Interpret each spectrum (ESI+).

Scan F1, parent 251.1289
tall (>50%):
251.128 [C14H19O4+ (precursor)]
short (<15%):
191.071 [C11H11O3+ (C3H8O lost)] 167.070 [C9H11O3+ (C5H8O lost)] 191.107 [C12H15O2+ (C2H4O2 lost)] 193.086 [C11H13O3+ (C3H6O lost)] 151.076 [C9H11O2+] 233.117 [C14H17O3+ (H2O lost)] 163.076 [C10H11O2+ (C4H8O2 lost)] 177.091 [C11H13O2+ (C3H6O2 lost)] 235.133 219.065 175.076 [C11H11O2+ (C3H8O2 lost)] 209.117 [C12H17O3+ (C2H2O lost)] 135.081 [C9H11O+]
Call: Likely formula C14H18O4 ([M+H]+, ion C14H19O4+). (p = 0.94). RT = 6.2 min

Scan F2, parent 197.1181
tall (>50%):
179.107 [C11H15O2+ (H2O lost)] 197.117 [C11H17O3+ (precursor)]
medium (15-50%):
151.112 [C10H15O+ (CH2O2 lost)] 133.101 [C10H13+ (CH2O2 + H2O lost)] 137.060 [C8H9O2+ (C3H8O lost)] 169.101 137.096 [C9H13O+ (C2H4O2 lost)] 107.086 [C8H11+ (C3H6O3 lost)] 123.081 [C8H11O+ (C3H6O2 lost)] 195.117 135.081 [C9H11O+ (C2H6O2 lost)] 109.065 [C7H9O+ (C4H8O2 lost)] 195.102 139.075 [C8H11O2+ (C3H6O lost)]
Call: Composition C11H17O3+; not identified further. (p = 1.00). RT = 5.7 min

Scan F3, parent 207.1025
tall (>50%):
207.102 [C12H15O3+ (precursor)] 179.107 [C11H15O2+ (CO lost)]
medium (15-50%):
205.086 205.123 175.039 147.081 [C10H11O+ (C2H4O2 lost)] 193.050 161.096 [C11H13O+ (CH2O2 lost)] 133.029 [C8H5O2+ (C4H10O lost)]
short (<15%):
145.101 [C11H13+ (CH2O3 lost)] 119.086 [C9H11+ (C3H4O3 lost)] 109.065 [C7H9O+ (C5H6O2 lost)] 167.070 [C9H11O3+ (C3H4 lost)] 189.091 [C12H13O2+ (H2O lost)]
Call: Composition C12H15O3+; not identified further. (p = 1.00). RT = 6.0 min

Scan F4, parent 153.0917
tall (>50%):
125.096 [C8H13O+ (CO lost)] 153.091 [C9H13O2+ (precursor)]
medium (15-50%):
107.086 [C8H11+ (CH2O2 lost)] 93.070 [C7H9+ (C2H4O2 lost)] 55.019 [C3H3O+ (C6H10O lost)] 123.081 [C8H11O+ (CH2O lost)] 79.055 [C6H7+ (C3H6O2 lost)] 113.964 151.076 135.081 [C9H11O+ (H2O lost)] 125.060 [C7H9O2+ (C2H4 lost)] 95.086 [C7H11+ (C2H2O2 lost)] 81.071 [C6H9+ (C3H4O2 lost)] 95.050 [C6H7O+ (C3H6O lost)]
Call: Composition C9H13O2+; not identified further. (p = 1.00). RT = 5.7 min

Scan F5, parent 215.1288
tall (>50%):
215.128 [C11H19O4+ (precursor)] 133.101 [C10H13+ (CH6O4 lost)]
medium (15-50%):
151.112 [C10H15O+ (CH2O2 + H2O lost)] 197.117 [C11H17O3+ (H2O lost)] 161.096 [C11H13O+ (3 H2O lost)] 109.102 [C8H13+]
short (<15%):
91.055 [C7H7+] 179.107 [C11H15O2+ (2 H2O lost)] 143.086 [C11H11+ (H8O4 lost)] 107.086 [C8H11+] 187.112 134.105 157.101 187.076
Call: Likely formula C11H18O4 ([M+H]+, ion C11H19O4+). (p = 0.94). RT = 6.0 min

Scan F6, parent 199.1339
tall (>50%):
121.101 [C9H13+ (C2H6O3 lost)] 181.122 [C11H17O2+ (H2O lost)] 163.112 [C11H15O+ (2 H2O lost)] 119.086 [C9H11+ (C2H8O3 lost)]
medium (15-50%):
123.081 [C8H11O+ (C3H8O2 lost)] 145.101 [C11H13+ (3 H2O lost)] 139.112 [C9H15O+ (C2H4O2 lost)] 97.065 [C6H9O+] 135.117 [C10H15+ (CH2O2 + H2O lost)] 93.070 [C7H9+] 197.096 171.081
short (<15%):
197.133 105.070 [C8H9+ (C3H10O3 lost)]
Call: Composition C11H19O3+; not identified further. (p = 1.00). RT = 6.1 min

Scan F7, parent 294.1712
tall (>50%):
294.170 [C16H24NO4+ (precursor)]
medium (15-50%):
95.086 [C7H11+] 80.050 234.149 [C14H20NO2+ (C2H4O2 lost)] 233.118 [C14H17O3+ (C2H7NO lost)] 202.123 [C13H16NO+ (C3H8O3 lost)] 173.096 [C12H13O+] 205.123 [C13H17O2+ (C3H7NO2 lost)]
short (<15%):
262.144 [C15H20NO3+ (CH4O lost)] 189.091 [C12H13O2+] 145.101 [C11H13+] 233.081 177.091 [C11H13O2+] 219.102 [C13H15O3+ (C3H9NO lost)]
Call: Composition C16H24NO4+; not identified further. (p = 0.98). RT = 5.9 min

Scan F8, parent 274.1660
tall (>50%):
179.107 [C11H15O2+ (C2H9NO3 lost)]
medium (15-50%):
225.112 [C12H17O4+ (CH7NO lost)] 215.107 243.123 [C12H19O5+ (CH5N lost)] 213.091 207.102 [C12H15O3+ (CH9NO2 lost)] 161.096 [C11H13O+] 257.138 [C13H21O5+ (NH3 lost)] 185.096 [C13H13O+ (H11NO4 lost)] 215.070 229.123 157.101 [C12H13+] 223.097 201.091
Call: Likely formula C13H20O5 ([M+NH4]+, ion C13H24NO5+). (p = 0.96). RT = 6.0 min

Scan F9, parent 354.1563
tall (>50%):
262.108 [C14H16NO4+ (C3H8O3 lost)]
medium (15-50%):
294.134 [C15H20NO5+ (C2H4O2 lost)] 354.155 [C17H24NO7+ (precursor)] 322.128 [C16H20NO6+ (CH4O lost)] 189.091 [C12H13O2+] 277.107 [C15H17O5+ (C2H7NO2 lost)] 201.091 [C13H13O2+] 217.086 [C13H13O3+] 275.128 [C16H19O4+ (CH5NO3 lost)] 233.118 [C14H17O3+] 203.107 [C13H15O2+] 215.107 [C14H15O2+] 336.145 [C17H22NO6+ (H2O lost)] 261.113 [C15H17O4+ (C2H7NO3 lost)]
Call: Composition C17H24NO7+; not identified further. (p = 0.97). RT = 6.1 min

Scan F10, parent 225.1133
tall (>50%):
179.107 [C11H15O2+ (CH2O2 lost)]
medium (15-50%):
161.096 [C11H13O+ (CH2O2 + H2O lost)] 207.102 [C12H15O3+ (H2O lost)] 189.091 [C12H13O2+ (2 H2O lost)] 111.044 [C6H7O2+] 225.113 [C12H17O4+ (precursor)] 165.091 [C10H13O2+ (C2H4O2 lost)]
short (<15%):
147.081 [C10H11O+ (C2H6O3 lost)] 151.112 [C10H15O+ (C2H2O3 lost)] 119.086 [C9H11+] 133.101 [C10H13+ (C2H4O4 lost)] 223.112 180.110 197.096
Call: Composition C12H17O4+; not identified further. (p = 1.00). RT = 6.1 min

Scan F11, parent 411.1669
tall (>50%):
411.163 [C20H27O9+ (precursor)] 393.155 [C20H25O8+ (H2O lost)] 315.122 [C18H19O5+ (C2H8O4 lost)] 375.144 [C20H23O7+ (2 H2O lost)] 273.112 [C16H17O4+] 287.128 [C17H19O4+] 301.107 [C17H17O5+] 245.118 [C15H17O3+] 377.159 333.132 227.106 [C15H15O2+] 395.171 229.086 [C14H13O3+] 213.091 [C14H13O2+]
Call: Likely formula C20H26O9 ([M+H]+, ion C20H27O9+). (p = 0.91). RT = 5.9 min

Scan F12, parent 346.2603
tall (>50%):
158.118 [C8H16NO2+] 346.259 [C18H36NO5+ (precursor)] 176.128 [C8H18NO3+]
medium (15-50%):
140.107 [C8H14NO+] 328.248 [C18H34NO4+ (H2O lost)] 141.091 [C8H13O2+] 95.086 [C7H11+] 285.112 123.081 [C8H11O+]
short (<15%):
241.122 98.097 [C6H12N+] 301.143 269.117 287.127
Call: Composition C18H36NO5+; not identified further. (p = 0.96). RT = 6.1 min

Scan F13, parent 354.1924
tall (>50%):
354.191 [C18H28NO6+ (precursor)] 294.170 [C16H24NO4+ (C2H4O2 lost)]
medium (15-50%):
88.040 [C3H6NO2+] 262.144 [C15H20NO3+ (C3H8O3 lost)]
short (<15%):
95.086 [C7H11+] 202.123 [C13H16NO+] 234.149 [C14H20NO2+] 80.050 [C5H6N+] 203.107 [C13H15O2+] 295.173 166.086 [C9H12NO2+] 175.112 [C12H15O+] 322.165 [C17H24NO5+ (CH4O lost)] 140.071 [C7H10NO2+]
Call: Likely formula C18H27NO6 ([M+H]+, ion C18H28NO6+). (p = 0.97). RT = 5.8 min.
Candidates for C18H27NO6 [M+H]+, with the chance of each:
COC(=O)CC1C(C(C)=CC=CC(C)C(=O)OC)CNC1C(=O)OC (in silico): 14%
none of these: 86%

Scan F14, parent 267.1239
tall (>50%):
267.122 [C14H19O5+ (precursor)] 207.102 [C12H15O3+ (C2H4O2 lost)]
medium (15-50%):
189.091 [C12H13O2+ (C2H6O3 lost)]
short (<15%):
235.097 [C13H15O4+ (CH4O lost)] 161.096 [C11H13O+] 191.107 [C12H15O2+ (C2H4O3 lost)] 175.076 [C11H11O2+ (C3H8O3 lost)] 239.107 147.081 [C10H11O+] 265.123 177.091 [C11H13O2+ (C3H6O3 lost)] 265.144 193.086 [C11H13O3+ (C3H6O2 lost)] 165.091 [C10H13O2+]
Call: Composition C14H19O5+; not identified further. (p = 0.98). RT = 6.3 min

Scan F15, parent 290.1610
tall (>50%):
223.097 [C12H15O4+ (CH9NO2 lost)]
medium (15-50%):
149.060 [C9H9O2+] 181.086 [C10H13O3+] 209.081 [C11H13O4+ (C2H11NO2 lost)]
short (<15%):
167.070 224.100 231.102 229.086 255.123 [C13H19O5+ (H2O + NH3 lost)] 229.122 191.070 [C11H11O3+ (C2H13NO3 lost)] 201.091 [C13H13O2+ (H11NO4 lost)] 288.196 185.096
Call: Likely formula C13H20O6 ([M+NH4]+, ion C13H24NO6+). (p = 1.00). RT = 6.0 min

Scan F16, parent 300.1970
tall (>50%):
300.196 [C19H26NO2+ (precursor)]
short (<15%):
135.081 [C9H11O+] 226.159 [C16H20N+ (C3H6O2 lost)] 241.122 [C16H17O2+ (C3H9N lost)] 239.107 241.086 213.091 [C14H13O2+ (C5H13N lost)] 227.107 [C15H15O2+ (C4H11N lost)] 255.138 [C17H19O2+ (C2H7N lost)] 197.096 [C14H13O+] 74.061 [C3H8NO+] 225.091 267.138 211.112 [C15H15O+ (C4H11NO lost)]
Call: Composition C19H26NO2+; not identified further. (p = 0.97). RT = 5.9 min

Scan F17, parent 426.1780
tall (>50%):
287.128 [C17H19O4+] 409.150 [C20H25O9+ (NH3 lost)] 393.155 377.122 426.177 [C20H28NO9+ (precursor)] 333.132 [C18H21O6+ (C2H7NO3 lost)] 391.173 231.102 [C14H15O3+] 303.123 [C17H19O5+] 391.140 [C20H23O8+ (H2O + NH3 lost)] 347.149 [C19H23O6+ (CH5NO3 lost)] 301.107 [C17H17O5+] 375.144 217.087 [C13H13O3+]
Call: Composition C20H28NO9+; not identified further. (p = 1.00). RT = 6.1 min

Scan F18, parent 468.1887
tall (>50%):
468.192 [C22H30NO10+ (precursor)] 433.150 [C22H25O9+ (H2O + NH3 lost)] 373.128 [C20H21O7+ (C2H9NO3 lost)] 419.134 [C21H23O9+ (CH7NO lost)] 435.168 257.117 [C16H17O3+] 391.139 [C20H23O8+ (C2H7NO2 lost)] 451.161 [C22H27O10+ (NH3 lost)] 375.144 [C20H23O7+ (C2H7NO3 lost)] 189.092 [C12H13O2+] 343.118 [C19H19O6+] 243.102 [C15H15O3+] 269.118 [C17H17O3+] 329.139 [C19H21O5+]
Call: Likely formula C22H26O10 ([M+NH4]+, ion C22H30NO10+). (p = 0.96). RT = 6.2 min.
Candidates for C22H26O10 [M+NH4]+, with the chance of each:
CC(=O)OC1C(C(C)(C)C)C23C(OC(=O)C2O)OC24C(=O)OC1C23CC1OC(=O)C(C)C14: 6%
CC(=O)OC1C(=O)OC2OC34C(=O)OC5CC(C(C)(C)C)C21C53CC1OC(=O)C(C)C14O: 5%
CC(=O)OC1C2OC(=O)C(C)C2C23OC4OC(=O)C(O)C45C(C(C)(C)C)CC(OC2=O)C135: 5%
none of these: 84%

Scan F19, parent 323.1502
tall (>50%):
323.148 [C17H23O6+ (precursor)] 245.117 [C15H17O3+ (C2H6O3 lost)] 203.107 [C13H15O2+] 247.097 [C14H15O4+ (C3H8O2 lost)] 189.091 [C12H13O2+] 263.128 [C15H19O4+ (C2H4O2 lost)] 231.102 [C14H15O3+ (C3H8O3 lost)] 219.102 [C13H15O3+] 305.137 159.081 [C11H11O+] 173.096 [C12H13O+] 217.086 [C13H13O3+]
medium (15-50%):
201.091 [C13H13O2+] 263.091 [C14H15O5+ (C3H8O lost)]
Call: Composition C17H23O6+; not identified further. (p = 0.99). RT = 6.2 min

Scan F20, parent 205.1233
tall (>50%):
205.122 [C13H17O2+ (precursor)]
short (<15%):
145.101 [C11H13+ (C2H4O2 lost)] 187.112 [C13H15O+ (H2O lost)] 203.107 159.117 [C12H15+ (CH2O2 lost)] 145.065 [C10H9O+ (C3H8O lost)] 177.091 [C11H13O2+ (C2H4 lost)] 147.081 [C10H11O+ (C3H6O lost)] 131.086 [C10H11+ (C3H6O2 lost)] 161.096 [C11H13O+ (C2H4O lost)] 119.086 [C9H11+ (C4H6O2 lost)] 159.081 [C11H11O+ (C2H6O lost)] 163.112 [C11H15O+ (C2H2O lost)] 105.070 [C8H9+]
Call: Composition C13H17O2+; not identified further. (p = 1.00). RT = 6.1 min

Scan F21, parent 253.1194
tall (>50%):
253.119 [C12H17N2O4+ (precursor)]
medium (15-50%):
161.071 [C9H9N2O+ (C3H8O3 lost)]
short (<15%):
221.092 [C11H13N2O3+ (CH4O lost)] 193.098 [C10H13N2O2+ (C2H4O2 lost)] 194.105 [C10H14N2O2+•] 189.066 [C10H9N2O2+ (C2H8O2 lost)] 193.086 [C11H13O3+ (CH4N2O lost)] 222.040 191.107 175.076 [C11H11O2+ (CH6N2O2 lost)] 177.091 [C11H13O2+ (CH4N2O2 lost)] 251.128 207.102 221.081
Call: Likely formula C12H16N2O4 ([M+H]+, ion C12H17N2O4+). (p = 0.91). RT = 5.8 min.
Candidates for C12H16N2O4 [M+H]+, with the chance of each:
methyl 3-[5-(3-methoxy-3-oxopropyl)pyrazin-2-yl]propanoate, COC(=O)CCc1cnc(CCC(=O)OC)cn1: 10%
none of these: 90%

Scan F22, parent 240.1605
tall (>50%):
223.133 [C13H19O3+ (NH3 lost)] 165.091 [C10H13O2+ (C3H9NO lost)] 181.122 [C11H17O2+ (C2H5NO lost)] 181.086 [C10H13O3+ (C3H9N lost)] 179.071
medium (15-50%):
123.081 [C8H11O+] 179.107 [C11H15O2+ (C2H7NO lost)] 213.091 205.122 [C13H17O2+ (H2O + NH3 lost)] 207.066 211.112 221.117 163.075 [C10H11O2+ (C3H11NO lost)] 195.117
Call: Likely formula C13H18O3 ([M+NH4]+, ion C13H22NO3+). (p = 0.99). RT = 5.6 min

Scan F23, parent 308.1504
tall (>50%):
308.149 [C16H22NO5+ (precursor)] 190.086 [C11H12NO2+] 258.113 [C15H16NO3+ (CH6O2 lost)]
medium (15-50%):
276.123 [C15H18NO4+ (CH4O lost)] 150.091 [C9H12NO+]
short (<15%):
247.097 [C14H15O4+ (C2H7NO lost)] 59.050 [C3H7O+] 203.107 [C13H15O2+] 231.102 [C14H15O3+ (C2H7NO2 lost)] 159.081 [C11H11O+] 201.091 [C13H13O2+] 187.076 [C12H11O2+] 259.117 189.091 [C12H13O2+]
Call: Composition C16H22NO5+; not identified further. (p = 1.00). RT = 5.6 min

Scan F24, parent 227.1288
tall (>50%):
191.107 [C12H15O2+ (2 H2O lost)]
medium (15-50%):
173.096 [C12H13O+ (3 H2O lost)] 227.128 [C12H19O4+ (precursor)] 209.117 [C12H17O3+ (H2O lost)] 155.086 [C12H11+ (H8O4 lost)] 167.070 [C9H11O3+ (C3H8O lost)] 199.112
short (<15%):
145.101 [C11H13+ (CH6O4 lost)] 199.076 169.101 167.107 [C10H15O2+ (C2H4O2 lost)] 107.050 [C7H7O+] 192.110 201.091
Call: Composition C12H19O4+; not identified further. (p = 0.99). RT = 5.7 min

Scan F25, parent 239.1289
tall (>50%):
125.096 [C8H13O+] 239.128 [C13H19O4+ (precursor)] 137.096 [C9H13O+] 85.029 [C4H5O2+] 221.117 [C13H17O3+ (H2O lost)] 179.107 [C11H15O2+ (C2H4O2 lost)] 163.075 [C10H11O2+ (C3H8O2 lost)]
medium (15-50%):
161.096 [C11H13O+ (C2H6O3 lost)] 197.117 [C11H17O3+ (C2H2O lost)] 107.086 [C8H11+] 139.075 [C8H11O2+] 181.086 [C10H13O3+ (C3H6O lost)] 95.086 [C7H11+] 97.065 [C6H9O+]
Call: Composition C13H19O4+; not identified further. (p = 0.92). RT = 6.3 min

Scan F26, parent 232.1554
tall (>50%):
129.091 [C7H13O2+] 155.107 [C9H15O2+ (C2H7NO2 lost)]
medium (15-50%):
215.128 [C11H19O4+ (NH3 lost)] 157.086 [C8H13O3+ (C3H9NO lost)]
short (<15%):
101.097 [C6H13O+] 97.065 [C6H9O+] 130.095 197.118 [C11H17O3+ (H2O + NH3 lost)] 113.097 [C7H13O+] 156.110 173.096 216.131 69.071 [C5H9+] 95.086 [C7H11+]
Call: Composition C11H22NO4+; not identified further. (p = 1.00). RT = 6.1 min

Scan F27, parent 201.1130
tall (>50%):
151.075 [C9H11O2+ (CH6O2 lost)] 123.081 [C8H11O+ (C2H6O3 lost)]
short (<15%):
105.070 [C8H9+ (C2H8O4 lost)] 95.086 [C7H11+] 152.079 183.102 [C10H15O3+ (H2O lost)] 133.065 [C9H9O+ (CH8O3 lost)] 124.084 81.071 [C6H9+] 141.091 [C8H13O2+ (C2H4O2 lost)] 79.055 169.086 199.112 173.096
Call: Composition C10H17O4+; not identified further. (p = 1.00). RT = 5.8 min

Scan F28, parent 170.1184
tall (>50%):
125.096 [C8H13O+ (CH3NO lost)] 97.102 [C7H13+ (C2H3NO2 lost)] 107.086 [C8H11+ (CH5NO2 lost)] 170.118 [C9H16NO2+ (precursor)] 124.112 [C8H14N+ (CH2O2 lost)]
medium (15-50%):
135.081 [C9H11O+ (H2O + NH3 lost)] 152.107 [C9H14NO+ (H2O lost)] 83.086 [C6H11+ (C3H5NO2 lost)] 142.123 [C8H16NO+ (CO lost)] 109.065 [C7H9O+ (C2H7NO lost)] 153.091 [C9H13O2+ (NH3 lost)] 79.055 [C6H7+ (C3H9NO2 lost)] 55.055 [C4H7+] 93.070 [C7H9+ (C2H7NO2 lost)]
Call: Composition C9H16NO2+; not identified further. Possibly formed in the source. (p = 1.00). RT = 5.7 min

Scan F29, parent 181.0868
tall (>50%):
151.075 [C9H11O2+ (CH2O lost)] 107.050 [C7H7O+ (C3H6O2 lost)] 121.065 [C8H9O+ (C2H4O2 lost)] 123.081 [C8H11O+ (C2H2O2 lost)] 95.050 [C6H7O+ (C4H6O2 lost)] 181.086 [C10H13O3+ (precursor)]
medium (15-50%):
179.107 109.065 [C7H9O+ (C3H4O2 lost)] 93.070 [C7H9+ (C3H4O3 lost)] 139.075 [C8H11O2+ (C2H2O lost)] 121.101 161.096 135.081 [C9H11O+ (CH2O2 lost)] 119.086 [C9H11+ (CH2O3 lost)]
Call: Composition C10H13O3+; not identified further. (p = 1.00). RT = 6.0 min

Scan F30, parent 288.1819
tall (>50%):
114.092 [C6H12NO+] 256.155 [C13H22NO4+ (CH4O lost)]
medium (15-50%):
224.128 [C12H18NO3+ (C2H8O2 lost)] 206.118 [C12H16NO2+ (C2H10O3 lost)] 96.081 [C6H10N+] 288.180 [C14H26NO5+ (precursor)] 227.107 129.091 [C7H13O2+] 229.086 228.160 [C12H22NO3+ (C2H4O2 lost)] 229.123 201.091
short (<15%):
111.045 [C6H7O2+] 185.096 [C13H13O+]
Call: Likely formula C14H25NO5 ([M+H]+, ion C14H26NO5+). (p = 0.96). RT = 6.2 min

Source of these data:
Listed for the study as a whole: Synechococcus, environmental samples
Mass spectrometer: Q Exactive HF-X
Study design: Interlaboratory comparison of LC-MS analysis of marine dissolved organic matter and algal extracts. Runs are replicate injections of DOM samples and blanks from one lab in positive mode.
Preparation in this study: Solid-phase extracted (PPL) marine DOM samples; LC-MS/MS on Q Exactive HF-X, positive ionisation, MS2 acquisition.
Method: positive mode, MS2, Q Exactive HF-X
Study: DOM Interlab-LCMS 2021 - lab 18
Accession: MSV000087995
